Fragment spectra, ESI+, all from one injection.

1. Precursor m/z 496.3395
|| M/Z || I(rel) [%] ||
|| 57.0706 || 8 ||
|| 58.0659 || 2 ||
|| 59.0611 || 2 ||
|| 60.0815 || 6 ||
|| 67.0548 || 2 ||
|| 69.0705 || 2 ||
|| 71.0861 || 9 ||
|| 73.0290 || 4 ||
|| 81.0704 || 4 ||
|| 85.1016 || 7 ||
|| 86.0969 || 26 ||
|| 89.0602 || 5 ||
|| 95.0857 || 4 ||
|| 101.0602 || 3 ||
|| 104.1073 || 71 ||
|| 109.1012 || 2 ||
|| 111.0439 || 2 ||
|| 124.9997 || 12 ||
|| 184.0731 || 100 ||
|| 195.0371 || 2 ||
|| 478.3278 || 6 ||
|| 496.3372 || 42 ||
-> Fragments are those of a lysophosphatidylcholine. Mass fits LPC 16:0, C24H50NO7P, as [M+H]+. tR 5.3 min.
Peak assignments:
496.3372 C24H51NO7P+ (precursor)
184.0731 C5H15NO4P+
124.9997 C2H6O4P+
104.1073 C5H14NO+
95.0857 C7H11+
86.0969 C5H12N+
85.1016 C6H13+
81.0704 C6H9+
73.0290 C3H5O2+
71.0861 C5H11+
60.0815 C3H10N+
57.0706 C4H9+

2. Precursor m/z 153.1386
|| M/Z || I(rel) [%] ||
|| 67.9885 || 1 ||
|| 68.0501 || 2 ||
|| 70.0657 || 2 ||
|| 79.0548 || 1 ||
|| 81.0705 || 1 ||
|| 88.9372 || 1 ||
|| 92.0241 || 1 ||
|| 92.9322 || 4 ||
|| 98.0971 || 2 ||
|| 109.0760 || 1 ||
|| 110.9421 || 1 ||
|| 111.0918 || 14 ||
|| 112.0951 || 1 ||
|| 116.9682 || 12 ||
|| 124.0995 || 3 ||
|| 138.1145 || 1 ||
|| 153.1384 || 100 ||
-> Composition C9H17N2+; not identified further. (p = 0.99). tR 5.3 min.
Peak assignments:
153.1384 C9H17N2+ (precursor)
111.0918 C6H11N2+ (C3H6 lost)
109.0760 C6H9N2+ (C3H8 lost)
98.0971 C6H12N+ (C3H5N lost)
81.0705 C6H9+ (C3H8N2 lost)
79.0548 C6H7+ (C3H10N2 lost)
70.0657 C4H8N+ (C5H9N lost)
68.0501 C4H6N+ (C5H11N lost)

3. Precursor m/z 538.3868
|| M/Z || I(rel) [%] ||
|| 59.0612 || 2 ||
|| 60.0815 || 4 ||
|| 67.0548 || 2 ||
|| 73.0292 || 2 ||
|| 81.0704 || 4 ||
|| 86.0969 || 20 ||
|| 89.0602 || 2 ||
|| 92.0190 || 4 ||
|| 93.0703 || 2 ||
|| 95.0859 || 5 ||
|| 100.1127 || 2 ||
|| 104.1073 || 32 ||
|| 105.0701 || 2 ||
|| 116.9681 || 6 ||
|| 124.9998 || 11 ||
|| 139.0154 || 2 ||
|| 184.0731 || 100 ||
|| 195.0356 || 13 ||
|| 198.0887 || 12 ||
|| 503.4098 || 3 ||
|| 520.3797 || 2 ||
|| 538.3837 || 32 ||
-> LPC 19:0, C27H56NO7P, [M+H]+; lysophosphatidylcholine by its class-specific fragments. The spectrum gives chain length, not branching or attachment site. tR 5.3 min.
Peak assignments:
538.3837 C27H57NO7P+ (precursor)
198.0887 C6H17NO4P+
184.0731 C5H15NO4P+
124.9998 C2H6O4P+
104.1073 C5H14NO+
95.0859 C7H11+
86.0969 C5H12N+
60.0815 C3H10N+

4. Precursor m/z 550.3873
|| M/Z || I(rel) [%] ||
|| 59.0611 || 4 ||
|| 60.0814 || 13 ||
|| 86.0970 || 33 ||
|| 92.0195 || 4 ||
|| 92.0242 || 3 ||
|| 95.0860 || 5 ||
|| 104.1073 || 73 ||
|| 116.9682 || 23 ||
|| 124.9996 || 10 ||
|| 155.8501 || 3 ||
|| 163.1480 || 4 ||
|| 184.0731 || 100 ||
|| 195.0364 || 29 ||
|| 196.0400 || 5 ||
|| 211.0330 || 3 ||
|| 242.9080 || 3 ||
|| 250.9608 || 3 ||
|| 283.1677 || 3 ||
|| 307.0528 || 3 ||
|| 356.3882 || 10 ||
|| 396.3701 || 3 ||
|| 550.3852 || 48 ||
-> Lipid: LPC 20:1 (C28H56NO7P, [M+H]+). tR 5.3 min.
Peak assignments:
550.3852 C28H57NO7P+ (precursor)
184.0731 C5H15NO4P+
124.9996 C2H6O4P+
104.1073 C5H14NO+
95.0860 C7H11+
86.0970 C5H12N+
60.0814 C3H10N+

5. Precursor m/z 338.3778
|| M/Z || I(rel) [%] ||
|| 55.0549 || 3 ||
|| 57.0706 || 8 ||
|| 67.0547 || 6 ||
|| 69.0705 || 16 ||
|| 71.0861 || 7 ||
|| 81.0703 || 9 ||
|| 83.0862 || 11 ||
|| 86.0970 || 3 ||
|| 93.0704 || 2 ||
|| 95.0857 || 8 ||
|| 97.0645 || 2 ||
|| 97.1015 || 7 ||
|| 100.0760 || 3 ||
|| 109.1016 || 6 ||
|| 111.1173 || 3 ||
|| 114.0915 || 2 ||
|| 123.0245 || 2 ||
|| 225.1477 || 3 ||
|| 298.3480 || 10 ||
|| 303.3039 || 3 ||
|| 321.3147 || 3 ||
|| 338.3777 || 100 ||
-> Composition C23H48N+; not identified further. (p = 0.92). tR 5.3 min.
Peak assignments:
338.3777 C23H48N+ (precursor)
298.3480 C20H44N+ (C3H4 lost)
111.1173 C8H15+
109.1016 C8H13+
97.1015 C7H13+
95.0857 C7H11+
86.0970 C5H12N+
83.0862 C6H11+
81.0703 C6H9+
71.0861 C5H11+
69.0705 C5H9+
67.0547 C5H7+
57.0706 C4H9+
55.0549 C4H7+

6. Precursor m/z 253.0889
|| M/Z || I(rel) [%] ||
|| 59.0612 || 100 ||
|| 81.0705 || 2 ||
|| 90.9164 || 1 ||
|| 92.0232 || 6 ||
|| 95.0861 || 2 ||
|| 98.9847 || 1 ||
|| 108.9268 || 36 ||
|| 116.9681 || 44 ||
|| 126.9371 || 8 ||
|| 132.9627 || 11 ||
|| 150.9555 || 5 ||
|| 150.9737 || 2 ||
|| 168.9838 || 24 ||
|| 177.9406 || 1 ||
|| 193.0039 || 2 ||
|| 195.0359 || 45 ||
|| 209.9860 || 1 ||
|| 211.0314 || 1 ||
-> No confident match or formula. tR 5.3 min.

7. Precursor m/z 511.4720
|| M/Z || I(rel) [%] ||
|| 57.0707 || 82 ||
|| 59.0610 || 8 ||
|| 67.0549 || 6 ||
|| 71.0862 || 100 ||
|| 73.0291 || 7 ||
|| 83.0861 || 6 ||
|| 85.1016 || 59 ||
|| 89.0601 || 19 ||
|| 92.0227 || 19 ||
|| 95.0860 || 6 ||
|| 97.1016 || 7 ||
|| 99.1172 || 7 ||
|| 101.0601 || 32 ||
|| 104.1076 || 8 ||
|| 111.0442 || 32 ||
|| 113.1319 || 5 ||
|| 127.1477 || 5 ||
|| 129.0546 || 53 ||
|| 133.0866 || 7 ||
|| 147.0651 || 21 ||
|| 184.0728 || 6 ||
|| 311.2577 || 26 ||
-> Composition C32H63O4+; not identified further. Likely class: Fatty Acyls. (p = 0.99). tR 5.3 min.
Peak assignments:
147.0651 C6H11O4+
129.0546 C6H9O3+
127.1477 C9H19+
113.1319 C8H17+
111.0442 C6H7O2+
101.0601 C5H9O2+
99.1172 C7H15+
97.1016 C7H13+
95.0860 C7H11+
85.1016 C6H13+
83.0861 C6H11+
73.0291 C3H5O2+
71.0862 C5H11+
67.0549 C5H7+
57.0707 C4H9+

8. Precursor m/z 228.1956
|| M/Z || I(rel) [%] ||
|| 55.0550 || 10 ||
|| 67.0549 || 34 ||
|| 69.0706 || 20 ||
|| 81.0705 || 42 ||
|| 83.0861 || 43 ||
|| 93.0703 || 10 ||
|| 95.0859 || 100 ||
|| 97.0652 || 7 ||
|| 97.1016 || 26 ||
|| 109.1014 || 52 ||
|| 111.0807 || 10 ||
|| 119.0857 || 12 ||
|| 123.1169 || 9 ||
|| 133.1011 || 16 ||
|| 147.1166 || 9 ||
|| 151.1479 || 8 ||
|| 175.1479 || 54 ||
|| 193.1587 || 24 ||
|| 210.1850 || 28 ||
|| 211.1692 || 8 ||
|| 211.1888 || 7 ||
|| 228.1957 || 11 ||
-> Composition C13H26NO2+; not identified further. (p = 1.00). tR 5.3 min.
Peak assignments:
228.1957 C13H26NO2+ (precursor)
211.1692 C13H23O2+ (NH3 lost)
210.1850 C13H24NO+ (H2O lost)
193.1587 C13H21O+ (H2O + NH3 lost)
175.1479 C13H19+ (2 H2O + NH3 lost)
151.1479 C11H19+ (C2H7NO2 lost)
147.1166 C11H15+ (C2H11NO2 lost)
133.1011 C10H13+ (C3H13NO2 lost)
123.1169 C9H15+ (C4H11NO2 lost)
119.0857 C9H11+ (C4H15NO2 lost)
111.0807 C7H11O+ (C6H15NO lost)
109.1014 C8H13+ (C5H13NO2 lost)
97.1016 C7H13+ (C6H13NO2 lost)
97.0652 C6H9O+ (C7H17NO lost)
95.0859 C7H11+ (C6H15NO2 lost)
93.0703 C7H9+ (C6H17NO2 lost)
83.0861 C6H11+ (C7H15NO2 lost)
81.0705 C6H9+ (C7H17NO2 lost)
69.0706 C5H9+ (C8H17NO2 lost)
67.0549 C5H7+ (C8H19NO2 lost)
55.0550 C4H7+ (C9H19NO2 lost)

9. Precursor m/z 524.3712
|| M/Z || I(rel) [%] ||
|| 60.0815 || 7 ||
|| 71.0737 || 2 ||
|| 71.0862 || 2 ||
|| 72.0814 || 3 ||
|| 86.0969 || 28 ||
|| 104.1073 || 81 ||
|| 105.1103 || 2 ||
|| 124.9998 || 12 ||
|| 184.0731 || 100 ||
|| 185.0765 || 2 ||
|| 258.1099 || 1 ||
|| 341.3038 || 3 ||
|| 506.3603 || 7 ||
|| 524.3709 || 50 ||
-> [M+H]+ of LPC 18:0, C26H54NO7P (rule-based lipid annotation). tR 5.4 min.
Peak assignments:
524.3709 C26H55NO7P+ (precursor)
506.3603 C26H53NO6P+ (H2O lost)
184.0731 C5H15NO4P+
124.9998 C2H6O4P+
104.1073 C5H14NO+
86.0969 C5H12N+
60.0815 C3H10N+

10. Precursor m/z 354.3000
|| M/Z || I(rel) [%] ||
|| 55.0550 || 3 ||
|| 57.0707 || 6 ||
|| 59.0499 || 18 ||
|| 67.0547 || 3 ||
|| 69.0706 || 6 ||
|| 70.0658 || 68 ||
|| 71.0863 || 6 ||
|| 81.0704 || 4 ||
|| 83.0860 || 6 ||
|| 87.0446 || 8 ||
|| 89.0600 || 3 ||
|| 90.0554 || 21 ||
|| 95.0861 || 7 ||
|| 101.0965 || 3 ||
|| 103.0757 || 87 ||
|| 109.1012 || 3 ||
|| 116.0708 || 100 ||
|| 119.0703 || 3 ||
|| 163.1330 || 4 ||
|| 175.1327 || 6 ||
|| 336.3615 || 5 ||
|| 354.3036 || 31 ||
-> Composition C21H40NO3+; not identified further. Likely class: Carboxylic acids and derivatives. (p = 1.00). tR 5.4 min.
Peak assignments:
354.3036 C21H40NO3+ (precursor)
175.1327 C9H19O3+ (C12H21N lost)
116.0708 C5H10NO2+
103.0757 C5H11O2+
95.0861 C7H11+
90.0554 C3H8NO2+
87.0446 C4H7O2+
83.0860 C6H11+
71.0863 C5H11+
70.0658 C4H8N+
69.0706 C5H9+
59.0499 C3H7O+
57.0707 C4H9+

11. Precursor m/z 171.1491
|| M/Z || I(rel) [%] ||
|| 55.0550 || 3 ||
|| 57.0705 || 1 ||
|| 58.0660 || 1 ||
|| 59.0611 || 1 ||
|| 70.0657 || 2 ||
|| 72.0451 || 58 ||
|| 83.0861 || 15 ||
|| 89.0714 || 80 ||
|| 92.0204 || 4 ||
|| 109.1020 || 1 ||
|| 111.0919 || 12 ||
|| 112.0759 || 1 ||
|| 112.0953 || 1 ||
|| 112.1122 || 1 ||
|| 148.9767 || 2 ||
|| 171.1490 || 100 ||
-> C9H19N2O+; most likely C9H18N2O as [M+H]+. No structure assigned. (p = 0.92). tR 5.4 min.
Ranked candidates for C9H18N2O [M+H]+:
3-Cyclohexyl-1,1-dimethylurea, CN(C)C(=O)NC1CCCCC1 28%
other 72%
Peak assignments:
171.1490 C9H19N2O+ (precursor)
111.0919 C6H11N2+ (C3H8O lost)
89.0714 C3H9N2O+ (C6H10 lost)
83.0861 C6H11+ (C3H8N2O lost)
72.0451 C3H6NO+ (C6H13N lost)

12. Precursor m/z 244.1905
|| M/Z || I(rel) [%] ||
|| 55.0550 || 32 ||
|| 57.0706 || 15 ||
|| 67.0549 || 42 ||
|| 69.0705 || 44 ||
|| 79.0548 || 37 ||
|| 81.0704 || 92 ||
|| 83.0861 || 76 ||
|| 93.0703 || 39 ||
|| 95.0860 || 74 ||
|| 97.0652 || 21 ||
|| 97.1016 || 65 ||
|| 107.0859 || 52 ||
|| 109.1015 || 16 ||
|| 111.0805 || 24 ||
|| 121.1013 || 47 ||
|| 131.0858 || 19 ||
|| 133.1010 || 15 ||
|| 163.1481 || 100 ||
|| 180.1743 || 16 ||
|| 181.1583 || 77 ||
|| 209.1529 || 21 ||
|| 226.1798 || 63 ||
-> C13H26NO3+; most likely C13H25NO3 as [M+H]+. No structure assigned. Likely class: Fatty Acyls. (p = 0.92). tR 5.4 min.
Ranked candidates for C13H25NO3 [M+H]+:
13-amino-13-oxotridecanoic acid, NC(=O)CCCCCCCCCCCC(=O)O (in silico) 13%
other 87%
Peak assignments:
226.1798 C13H24NO2+ (H2O lost)
181.1583 C12H21O+ (CH5NO2 lost)
180.1743 C12H22N+ (CH2O2 + H2O lost)
163.1481 C12H19+ (CH7NO3 lost)
133.1010 C10H13+ (C3H13NO3 lost)
131.0858 C10H11+ (C3H15NO3 lost)
121.1013 C9H13+ (C4H13NO3 lost)
111.0805 C7H11O+ (C6H15NO2 lost)
109.1015 C8H13+ (C5H13NO3 lost)
107.0859 C8H11+ (C5H15NO3 lost)
97.1016 C7H13+ (C6H13NO3 lost)
97.0652 C6H9O+ (C7H17NO2 lost)
95.0860 C7H11+ (C6H15NO3 lost)
93.0703 C7H9+ (C6H17NO3 lost)
83.0861 C6H11+ (C7H15NO3 lost)
81.0704 C6H9+ (C7H17NO3 lost)
79.0548 C6H7+ (C7H19NO3 lost)
69.0705 C5H9+ (C8H17NO3 lost)
67.0549 C5H7+ (C8H19NO3 lost)
57.0706 C4H9+ (C9H17NO3 lost)
55.0550 C4H7+ (C9H19NO3 lost)

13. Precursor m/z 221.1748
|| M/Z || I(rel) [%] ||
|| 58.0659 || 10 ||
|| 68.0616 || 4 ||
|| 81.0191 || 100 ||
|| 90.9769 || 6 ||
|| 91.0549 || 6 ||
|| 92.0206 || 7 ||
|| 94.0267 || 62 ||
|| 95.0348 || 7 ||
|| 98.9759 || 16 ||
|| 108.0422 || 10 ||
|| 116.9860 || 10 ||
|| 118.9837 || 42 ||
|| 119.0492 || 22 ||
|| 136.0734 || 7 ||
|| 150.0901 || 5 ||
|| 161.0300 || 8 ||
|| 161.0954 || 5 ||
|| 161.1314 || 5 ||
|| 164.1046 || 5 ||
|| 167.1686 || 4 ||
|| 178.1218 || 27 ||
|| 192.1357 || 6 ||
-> No confident match or formula. tR 5.4 min.

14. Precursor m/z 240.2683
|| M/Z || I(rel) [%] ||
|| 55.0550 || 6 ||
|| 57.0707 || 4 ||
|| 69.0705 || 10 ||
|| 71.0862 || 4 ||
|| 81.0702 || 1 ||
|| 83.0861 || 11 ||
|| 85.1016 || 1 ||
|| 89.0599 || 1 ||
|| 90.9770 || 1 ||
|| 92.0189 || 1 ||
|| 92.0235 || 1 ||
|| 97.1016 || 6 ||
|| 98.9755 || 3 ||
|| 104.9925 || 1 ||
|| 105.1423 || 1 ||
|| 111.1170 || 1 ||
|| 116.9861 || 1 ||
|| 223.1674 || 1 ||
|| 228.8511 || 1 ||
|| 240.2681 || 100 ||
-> Composition C16H34N+; not identified further. (p = 1.00). tR 5.4 min.
Peak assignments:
240.2681 C16H34N+ (precursor)
111.1170 C8H15+ (C8H19N lost)
97.1016 C7H13+ (C9H21N lost)
85.1016 C6H13+ (C10H21N lost)
83.0861 C6H11+ (C10H23N lost)
81.0702 C6H9+ (C10H25N lost)
71.0862 C5H11+ (C11H23N lost)
69.0705 C5H9+ (C11H25N lost)
57.0707 C4H9+ (C12H25N lost)
55.0550 C4H7+ (C12H27N lost)

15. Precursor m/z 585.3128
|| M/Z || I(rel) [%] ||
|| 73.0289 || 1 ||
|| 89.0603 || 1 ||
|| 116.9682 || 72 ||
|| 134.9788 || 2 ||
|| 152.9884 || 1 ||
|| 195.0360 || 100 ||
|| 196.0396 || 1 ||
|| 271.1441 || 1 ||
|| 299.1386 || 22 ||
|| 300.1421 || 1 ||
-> No annotation. tR 5.4 min.

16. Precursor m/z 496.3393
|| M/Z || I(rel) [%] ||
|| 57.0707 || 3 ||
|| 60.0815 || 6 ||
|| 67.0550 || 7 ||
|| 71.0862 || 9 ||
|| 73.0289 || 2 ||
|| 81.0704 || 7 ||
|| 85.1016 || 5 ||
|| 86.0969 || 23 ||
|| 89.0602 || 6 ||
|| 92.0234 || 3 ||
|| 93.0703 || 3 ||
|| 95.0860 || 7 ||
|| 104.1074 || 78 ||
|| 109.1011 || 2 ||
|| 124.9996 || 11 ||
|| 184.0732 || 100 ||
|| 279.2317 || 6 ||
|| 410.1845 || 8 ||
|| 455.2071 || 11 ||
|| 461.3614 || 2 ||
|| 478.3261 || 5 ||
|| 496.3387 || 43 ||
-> LPC 16:0, C24H50NO7P, [M+H]+; lysophosphatidylcholine by its class-specific fragments. tR 5.4 min.
Peak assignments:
496.3387 C24H51NO7P+ (precursor)
184.0732 C5H15NO4P+
124.9996 C2H6O4P+
104.1074 C5H14NO+
95.0860 C7H11+
86.0969 C5H12N+
85.1016 C6H13+
81.0704 C6H9+
71.0862 C5H11+
67.0550 C5H7+
60.0815 C3H10N+

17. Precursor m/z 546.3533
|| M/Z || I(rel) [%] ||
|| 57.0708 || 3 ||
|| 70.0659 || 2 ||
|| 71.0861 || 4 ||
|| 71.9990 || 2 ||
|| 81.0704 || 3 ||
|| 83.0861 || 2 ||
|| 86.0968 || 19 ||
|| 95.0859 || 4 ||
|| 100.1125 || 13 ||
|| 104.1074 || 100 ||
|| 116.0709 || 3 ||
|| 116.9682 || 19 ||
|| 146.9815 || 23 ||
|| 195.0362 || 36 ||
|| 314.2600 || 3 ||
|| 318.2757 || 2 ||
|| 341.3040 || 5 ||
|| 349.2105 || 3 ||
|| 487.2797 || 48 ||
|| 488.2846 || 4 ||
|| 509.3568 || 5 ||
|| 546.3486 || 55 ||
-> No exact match. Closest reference: LPC 18:1 ([M+Na]+ 544.3374), shifted by +2.0157 (+H2). (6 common, 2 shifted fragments) So [M+Na]+ of C26H54NO7P. Most simply two more hydrogens (a reduced form), position undetermined. The link is tentative. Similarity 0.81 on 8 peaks. tR 5.5 min.
Peak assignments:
546.3486 C26H54NNaO7P+ (precursor)
487.2797 C23H45NaO7P+ (C3H9N lost)
146.9815 C2H5NaO4P+
104.1074 C5H14NO+
95.0859 C7H11+
86.0968 C5H12N+
83.0861 C6H11+
81.0704 C6H9+

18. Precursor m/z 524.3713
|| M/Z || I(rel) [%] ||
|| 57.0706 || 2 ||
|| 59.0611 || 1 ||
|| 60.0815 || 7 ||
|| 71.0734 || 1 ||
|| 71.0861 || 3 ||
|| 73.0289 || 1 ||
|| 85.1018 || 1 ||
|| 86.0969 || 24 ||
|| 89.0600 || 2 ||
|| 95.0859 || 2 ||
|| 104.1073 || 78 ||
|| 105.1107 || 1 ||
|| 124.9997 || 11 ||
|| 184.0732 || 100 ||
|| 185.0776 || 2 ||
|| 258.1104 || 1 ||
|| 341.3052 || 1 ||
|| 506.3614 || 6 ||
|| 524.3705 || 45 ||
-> lysophosphatidylcholine; LPC 18:0; C26H54NO7P; [M+H]+. tR 5.5 min.
Peak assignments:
524.3705 C26H55NO7P+ (precursor)
506.3614 C26H53NO6P+ (H2O lost)
184.0732 C5H15NO4P+
124.9997 C2H6O4P+
104.1073 C5H14NO+
86.0969 C5H12N+
60.0815 C3H10N+

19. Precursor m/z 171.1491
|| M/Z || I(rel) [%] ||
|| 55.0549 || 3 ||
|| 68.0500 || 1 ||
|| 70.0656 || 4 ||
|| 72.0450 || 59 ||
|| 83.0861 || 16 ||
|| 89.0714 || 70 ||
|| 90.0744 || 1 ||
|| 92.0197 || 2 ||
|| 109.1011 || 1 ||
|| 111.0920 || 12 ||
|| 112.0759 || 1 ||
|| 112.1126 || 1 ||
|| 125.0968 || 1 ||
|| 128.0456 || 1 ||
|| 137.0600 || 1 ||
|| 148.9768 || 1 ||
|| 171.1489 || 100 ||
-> C9H19N2O+; most likely C9H18N2O as [M+H]+. No structure assigned. (p = 0.92). tR 5.5 min.
Ranked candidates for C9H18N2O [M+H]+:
3-Cyclohexyl-1,1-dimethylurea, CN(C)C(=O)NC1CCCCC1 28%
other 72%
Peak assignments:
171.1489 C9H19N2O+ (precursor)
111.0920 C6H11N2+ (C3H8O lost)
89.0714 C3H9N2O+ (C6H10 lost)
83.0861 C6H11+ (C3H8N2O lost)
72.0450 C3H6NO+ (C6H13N lost)
70.0656 C4H8N+ (C5H11NO lost)
55.0549 C4H7+ (C5H12N2O lost)

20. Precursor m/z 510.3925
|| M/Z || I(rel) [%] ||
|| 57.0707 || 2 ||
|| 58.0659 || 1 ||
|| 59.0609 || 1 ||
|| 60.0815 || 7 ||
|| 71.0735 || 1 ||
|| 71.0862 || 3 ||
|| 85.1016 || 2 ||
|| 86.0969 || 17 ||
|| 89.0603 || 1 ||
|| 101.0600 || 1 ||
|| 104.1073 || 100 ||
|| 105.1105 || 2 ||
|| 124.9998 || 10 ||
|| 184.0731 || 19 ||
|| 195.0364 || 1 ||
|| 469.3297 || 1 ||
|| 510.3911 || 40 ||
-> Lipid LPC O-18:0 (C26H56NO6P, [M+H]+), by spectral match. Branching and the place of the chain on the backbone are not determined. (ether lysophosphatidylcholine). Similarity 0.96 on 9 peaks. tR 5.6 min.
Peak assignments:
510.3911 C26H57NO6P+ (precursor)
184.0731 C5H15NO4P+
124.9998 C2H6O4P+
104.1073 C5H14NO+
86.0969 C5H12N+
85.1016 C6H13+
71.0862 C5H11+
60.0815 C3H10N+
57.0707 C4H9+

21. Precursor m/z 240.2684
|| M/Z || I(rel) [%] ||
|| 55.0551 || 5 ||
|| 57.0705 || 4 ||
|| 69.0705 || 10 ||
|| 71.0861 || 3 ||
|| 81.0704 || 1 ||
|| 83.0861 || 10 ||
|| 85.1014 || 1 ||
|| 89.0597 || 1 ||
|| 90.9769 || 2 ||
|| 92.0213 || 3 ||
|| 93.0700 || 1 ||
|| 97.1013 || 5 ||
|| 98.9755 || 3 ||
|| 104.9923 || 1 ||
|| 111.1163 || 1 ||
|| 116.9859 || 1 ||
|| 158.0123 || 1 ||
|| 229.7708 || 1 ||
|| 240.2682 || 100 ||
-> Composition C16H34N+; not identified further. (p = 1.00). tR 5.6 min.
Peak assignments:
240.2682 C16H34N+ (precursor)
111.1163 C8H15+ (C8H19N lost)
97.1013 C7H13+ (C9H21N lost)
85.1014 C6H13+ (C10H21N lost)
83.0861 C6H11+ (C10H23N lost)
81.0704 C6H9+ (C10H25N lost)
71.0861 C5H11+ (C11H23N lost)
69.0705 C5H9+ (C11H25N lost)
57.0705 C4H9+ (C12H25N lost)
55.0551 C4H7+ (C12H27N lost)

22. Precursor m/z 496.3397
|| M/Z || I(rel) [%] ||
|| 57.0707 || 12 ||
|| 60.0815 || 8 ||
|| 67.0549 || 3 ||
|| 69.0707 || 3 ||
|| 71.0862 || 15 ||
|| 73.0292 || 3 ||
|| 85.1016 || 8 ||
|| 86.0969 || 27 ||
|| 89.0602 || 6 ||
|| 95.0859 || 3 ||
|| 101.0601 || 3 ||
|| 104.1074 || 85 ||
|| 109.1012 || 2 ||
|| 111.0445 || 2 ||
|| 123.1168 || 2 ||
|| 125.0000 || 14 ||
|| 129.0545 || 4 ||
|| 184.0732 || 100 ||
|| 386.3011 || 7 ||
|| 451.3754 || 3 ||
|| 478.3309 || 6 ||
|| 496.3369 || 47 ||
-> [M+H]+ of LPC 16:0, C24H50NO7P (rule-based lipid annotation). tR 5.6 min.
Peak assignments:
496.3369 C24H51NO7P+ (precursor)
478.3309 C24H49NO6P+ (H2O lost)
184.0732 C5H15NO4P+
125.0000 C2H6O4P+
104.1074 C5H14NO+
86.0969 C5H12N+
85.1016 C6H13+
71.0862 C5H11+
60.0815 C3H10N+
57.0707 C4H9+

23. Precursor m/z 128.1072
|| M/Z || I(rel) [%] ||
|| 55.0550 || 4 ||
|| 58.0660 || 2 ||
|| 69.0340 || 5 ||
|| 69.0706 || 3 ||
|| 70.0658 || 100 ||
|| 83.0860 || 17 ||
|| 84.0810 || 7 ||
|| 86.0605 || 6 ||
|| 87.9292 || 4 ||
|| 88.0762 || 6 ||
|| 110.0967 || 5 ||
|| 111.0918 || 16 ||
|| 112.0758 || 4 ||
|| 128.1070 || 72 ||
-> Composition C7H14NO+; not identified further. (p = 0.99). tR 5.6 min.
Peak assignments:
128.1070 C7H14NO+ (precursor)
112.0758 C6H10NO+ (CH4 lost)
110.0967 C7H12N+ (H2O lost)
88.0762 C4H10NO+ (C3H4 lost)
86.0605 C4H8NO+ (C3H6 lost)
84.0810 C5H10N+ (C2H4O lost)
83.0860 C6H11+ (CH3NO lost)
70.0658 C4H8N+ (C3H6O lost)
69.0340 C4H5O+ (C3H9N lost)

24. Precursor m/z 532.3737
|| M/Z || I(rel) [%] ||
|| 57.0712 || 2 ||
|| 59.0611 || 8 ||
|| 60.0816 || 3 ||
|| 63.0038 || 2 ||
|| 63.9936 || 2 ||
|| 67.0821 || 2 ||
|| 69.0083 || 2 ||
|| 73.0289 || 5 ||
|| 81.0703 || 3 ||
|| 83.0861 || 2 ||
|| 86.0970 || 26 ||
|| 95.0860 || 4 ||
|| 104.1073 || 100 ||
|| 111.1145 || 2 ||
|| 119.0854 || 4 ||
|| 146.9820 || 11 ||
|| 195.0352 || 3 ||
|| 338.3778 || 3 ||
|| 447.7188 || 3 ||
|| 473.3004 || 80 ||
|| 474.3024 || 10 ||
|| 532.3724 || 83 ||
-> LPC O-18:0, C26H56NO6P, [M+Na]+ (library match). Compound class: ether lysophosphatidylcholine. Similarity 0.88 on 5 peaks. tR 5.6 min.
Peak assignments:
532.3724 C26H56NNaO6P+ (precursor)
473.3004 C23H47NaO6P+ (C3H9N lost)
146.9820 C2H5NaO4P+
104.1073 C5H14NO+
86.0970 C5H12N+

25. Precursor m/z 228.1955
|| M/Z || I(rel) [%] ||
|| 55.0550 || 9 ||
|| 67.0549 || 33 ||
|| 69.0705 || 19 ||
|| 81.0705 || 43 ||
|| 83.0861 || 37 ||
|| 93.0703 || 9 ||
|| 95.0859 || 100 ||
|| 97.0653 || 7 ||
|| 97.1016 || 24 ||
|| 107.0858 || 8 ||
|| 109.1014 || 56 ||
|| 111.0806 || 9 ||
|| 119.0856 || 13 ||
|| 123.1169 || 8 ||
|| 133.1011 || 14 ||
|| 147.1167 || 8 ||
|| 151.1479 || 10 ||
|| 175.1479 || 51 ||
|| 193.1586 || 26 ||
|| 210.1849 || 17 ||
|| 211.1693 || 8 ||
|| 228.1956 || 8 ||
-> Composition C13H26NO2+; not identified further. Likely class: Fatty Acyls. (p = 1.00). tR 5.6 min.
Peak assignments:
228.1956 C13H26NO2+ (precursor)
211.1693 C13H23O2+ (NH3 lost)
210.1849 C13H24NO+ (H2O lost)
193.1586 C13H21O+ (H2O + NH3 lost)
175.1479 C13H19+ (2 H2O + NH3 lost)
151.1479 C11H19+ (C2H7NO2 lost)
147.1167 C11H15+ (C2H11NO2 lost)
133.1011 C10H13+ (C3H13NO2 lost)
123.1169 C9H15+ (C4H11NO2 lost)
119.0856 C9H11+ (C4H15NO2 lost)
111.0806 C7H11O+ (C6H15NO lost)
109.1014 C8H13+ (C5H13NO2 lost)
107.0858 C8H11+ (C5H15NO2 lost)
97.1016 C7H13+ (C6H13NO2 lost)
97.0653 C6H9O+ (C7H17NO lost)
95.0859 C7H11+ (C6H15NO2 lost)
93.0703 C7H9+ (C6H17NO2 lost)
83.0861 C6H11+ (C7H15NO2 lost)
81.0705 C6H9+ (C7H17NO2 lost)
69.0705 C5H9+ (C8H17NO2 lost)
67.0549 C5H7+ (C8H19NO2 lost)
55.0550 C4H7+ (C9H19NO2 lost)

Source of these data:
Organism or sample type: Homo sapiens
Instrument: Q-Exactive MS
Study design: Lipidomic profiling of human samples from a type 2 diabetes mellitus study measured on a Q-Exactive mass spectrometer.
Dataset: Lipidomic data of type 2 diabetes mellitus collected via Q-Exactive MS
Tags: metabolomics
